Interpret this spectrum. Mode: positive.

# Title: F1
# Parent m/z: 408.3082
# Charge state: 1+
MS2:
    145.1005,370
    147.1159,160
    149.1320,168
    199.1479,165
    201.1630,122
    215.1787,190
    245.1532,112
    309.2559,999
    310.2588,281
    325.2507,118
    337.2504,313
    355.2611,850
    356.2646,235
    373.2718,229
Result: Best ion formula, uncertain: C24H42NO4+. This ion alone may not settle the call. Estimated probability 0.71. Retention 339 s.
Annotated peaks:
  145.1005 C11H13+
  147.1159 C11H15+
  149.1320 C11H17+
  199.1479 C15H19+
  201.1630 C15H21+
  215.1787 C16H23+
  309.2559 C23H33+ (CH9NO4 lost)
  325.2507 C23H33O+ (CH9NO3 lost)
  337.2504 C24H33O+ (H9NO3 lost)
  355.2611 C24H35O2+ (2 H2O + NH3 lost)
  373.2718 C24H37O3+ (H2O + NH3 lost)

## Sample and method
Organism or sample type: Homo sapiens
Mass spectrometer: impact
This injection: clinical group: healthy; material: feces; method: C18 reverse phase, positive ESI, Bruker Maxis Impact; extract: methanol-water (1:1)
Dataset: SEED Grants - - Fecal
Keywords: GNPS, SEED Grants, Metabolomics, Fecal
